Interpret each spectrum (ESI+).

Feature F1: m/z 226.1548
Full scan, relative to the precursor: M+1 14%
peak 209.1285 I=999 [C11H17N2O2+ (NH3 lost)]
peak 70.0648 I=846 [C4H8N+]
peak 125.0706 I=738 [C6H9N2O+]
peak 84.0807 I=322 [C5H10N+]
peak 181.1345 I=199
peak 186.0881 I=180
peak 84.0438 I=153 [C4H6NO+]
peak 167.7922 I=140
peak 159.1181 I=140
Likely formula C11H19N3O2 ([M+H]+, ion C11H20N3O2+). Likely class: Carboxylic acids and derivatives. RT = 895 s Collision energy 50.
Ranked candidates for C11H19N3O2 [M+H]+: 30% NCCCCC1NC(=O)C2CCCN2C1=O; 70% other

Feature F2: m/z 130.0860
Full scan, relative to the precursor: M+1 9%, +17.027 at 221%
peak 84.0806 I=999 [C5H10N+ (CH2O2 lost)]
peak 130.0861 I=205 [precursor]
peak 84.0443 I=140 [C4H6NO+ (C2H6O lost)]
peak 56.0494 I=37
peak 70.0650 I=35
Composition C6H12NO2+; not identified further. Likely class: Carboxylic acids and derivatives. Possibly formed in the source. RT = 897 s Collision energy 50.

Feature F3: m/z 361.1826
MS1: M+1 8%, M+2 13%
peak 70.0650 I=999 [C4H8N+]
peak 112.0869 I=180 [C5H10N3+]
peak 60.0557 I=157
peak 361.1830 I=136 [precursor]
peak 232.1395 I=88 [C8H18N5O3+]
peak 169.1083 I=72 [C7H13N4O+]
peak 344.1571 I=62
peak 71.0490 I=58 [C4H7O+]
peak 215.1139 I=44 [C8H15N4O3+]
peak 201.8610 I=41
Likely formula C13H24N6O6 ([M+H]+, ion C13H25N6O6+). RT = 896 s Collision energy 50.
Ranked candidates for C13H24N6O6 [M+H]+: 49% Arg-Gly-Glu, NC(N)=NCCCC(N)C(=O)NCC(=O)NC(CCC(=O)O)C(=O)O; 51% other

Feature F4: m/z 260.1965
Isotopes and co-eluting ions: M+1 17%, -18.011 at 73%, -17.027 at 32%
peak 84.0806 I=999 [C5H10N+]
peak 86.0960 I=194 [C5H12N+]
peak 130.0864 I=116 [C6H12NO2+]
peak 147.1126 I=71 [C6H15N2O2+]
peak 129.1019 I=62 [C6H13N2O+]
peak 171.8592 I=34
C12H25N3O3, seen as [M+H]+. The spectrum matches H-Lys-Leu-OH, CC(C)CC(NC(=O)C(N)CCCCN)C(=O)O (MSI level 2). The isomer Lysyl-Isoleucine (CCC(C)C(NC(=O)C(N)CCCCN)C(=O)O) fits about as well. (Organic acids and derivatives / Carboxylic acids and derivatives). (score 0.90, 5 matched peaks). RT = 896 s Collision energy 50.

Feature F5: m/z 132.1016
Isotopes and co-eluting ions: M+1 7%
peak 86.0963 I=999 [C5H12N+ (CH2O2 lost)]
peak 44.0494 I=131 [C2H6N+ (C4H8O2 lost)]
peak 57.0334 I=129
peak 86.0599 I=55
peak 69.0697 I=54 [C5H9+ (CH5NO2 lost)]
peak 58.0287 I=43
peak 56.0494 I=35
peak 41.0385 I=33 [C3H5+ (C3H9NO2 lost)]
peak 132.1025 I=33 [precursor]
peak 68.0494 I=29
Level 3: C6H13NO2 | [M+H]+ | Leucine or isomer | CC(C)CC(N)C(=O)O Ambiguous: Norleucine (CCCCC(N)C(=O)O) fits too. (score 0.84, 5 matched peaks). RT = 896 s Collision energy 50.

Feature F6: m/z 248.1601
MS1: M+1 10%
peak 84.0807 I=999 [C5H10N+]
peak 129.1027 I=182 [C6H13N2O+]
peak 74.0599 I=135 [C3H8NO+]
peak 130.0870 I=95 [C6H12NO2+]
peak 144.9225 I=69
Likely formula C10H21N3O4 ([M+H]+, ion C10H22N3O4+). RT = 896 s Collision energy 50.
Ranked candidates for C10H21N3O4 [M+H]+: 15% Thr-Lys, CC(O)C(N)C(=O)NC(CCCCN)C(=O)O; 85% other

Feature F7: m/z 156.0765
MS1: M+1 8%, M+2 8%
peak 110.0712 I=999 [C5H8N3+ (CH2O2 lost)]
peak 83.0602 I=126 [C4H7N2+ (C2H3NO2 lost)]
peak 93.0447 I=93 [C5H5N2+ (CH5NO2 lost)]
peak 95.0605 I=66 [C5H7N2+ (CH3NO2 lost)]
peak 156.0766 I=51 [precursor]
peak 60.0564 I=27
Composition C6H10N3O2+; not identified further. RT = 896 s Collision energy 50.

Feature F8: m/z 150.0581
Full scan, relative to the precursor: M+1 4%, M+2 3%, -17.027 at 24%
peak 56.0494 I=999 [C3H6N+ (C2H6O2S lost)]
peak 61.0105 I=711 [C2H5S+ (C3H7NO2 lost)]
peak 104.0527 I=380 [C4H10NS+ (CH2O2 lost)]
peak 133.0319 I=190 [C5H9O2S+ (NH3 lost)]
peak 102.0550 I=146 [C4H8NO2+ (CH4S lost)]
peak 87.0265 I=124 [C4H7S+ (CH5NO2 lost)]
peak 74.0235 I=96 [C2H4NO2+ (C3H8S lost)]
[M+H]+, C5H11NO2S, CSCCC(N)C(=O)O, Methionine [level 2] Stereochemistry is not determined. Belongs to Organic acids and derivatives / Carboxylic acids and derivatives. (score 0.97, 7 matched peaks). RT = 897 s Collision energy 50.

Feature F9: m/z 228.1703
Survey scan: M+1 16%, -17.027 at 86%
peak 211.1438 I=999 [C11H19N2O2+ (NH3 lost)]
peak 84.0809 I=918 [C5H10N+]
peak 70.0651 I=642 [C4H8N+]
peak 127.0865 I=580 [C6H11N2O+]
peak 72.0807 I=522 [C4H10N+]
peak 85.0397 I=311 [C3H5N2O+]
peak 112.0762 I=291 [C6H10NO+]
peak 99.0914 I=289 [C5H11N2+]
peak 183.1493 I=276 [C10H19N2O+ (CH3NO lost)]
peak 64.9068 I=238
Composition C11H22N3O2+; not identified further. RT = 896 s Collision energy 50.

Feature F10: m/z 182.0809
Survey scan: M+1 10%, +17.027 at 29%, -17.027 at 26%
peak 136.0760 I=999 [C8H10NO+ tyrosine immonium]
peak 91.0544 I=878 [C7H7+ benzyl/tropylium]
peak 123.0436 I=657 [C7H7O2+ (C2H5NO lost)]
peak 119.0492 I=517 [C8H7O+ (CH5NO2 lost)]
peak 147.0437 I=325 [C9H7O2+ (H2O + NH3 lost)]
peak 180.0116 I=319
Tyrosine, C9H11NO3, [M+H]+, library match (level 2). SMILES NC(Cc1ccc(O)cc1)C(=O)O. Class: Carboxylic acids and derivatives. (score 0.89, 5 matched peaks). RT = 896 s Collision energy 50.

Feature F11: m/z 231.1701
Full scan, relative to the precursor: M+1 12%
peak 84.0805 I=999 [C5H10N+]
peak 74.0599 I=938 [C3H8NO+]
peak 70.0652 I=797 [C4H8N+]
peak 86.0965 I=634 [C5H12N+]
peak 71.0686 I=472
peak 56.0494 I=439 [C3H6N+]
peak 60.0555 I=246
peak 50.9018 I=162
Likely formula C11H22N2O3 ([M+H]+, ion C11H23N2O3+). RT = 897 s Collision energy 50.

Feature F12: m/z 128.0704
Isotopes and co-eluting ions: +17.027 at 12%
peak 82.0648 I=999 [C5H8N+ (CH2O2 lost)]
peak 128.0706 I=375 [precursor]
peak 100.0759 I=258 [C5H10NO+ (CO lost)]
peak 55.0542 I=239 [C4H7+ (C2H3NO2 lost)]
peak 60.9324 I=107
peak 101.9879 I=95
Composition C6H10NO2+; not identified further. RT = 896 s Collision energy 50.
Ranked candidates: 31% O=C(O)C1=NCCCC1 as [M+H]+; 7% Isoguvacine, O=C(O)C1=CCNCC1 as [M+H]+; 4% O=C(O)C1CCC(O)CN1 as [M+H-H2O]+; 4% 4-Methylene-proline, C=C1CNC(C(=O)O)C1 as [M+H]+; 54% other

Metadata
Source: Escherichia coli
Acquired on: Thermo Orbitrap Exploris 240
Run details: dose: 4x MIC; material: culture supernatant; time: 2 h; strain: clinical isolate; sample source: E coli bacteria medium supernatant; timepoint: 2h
Study: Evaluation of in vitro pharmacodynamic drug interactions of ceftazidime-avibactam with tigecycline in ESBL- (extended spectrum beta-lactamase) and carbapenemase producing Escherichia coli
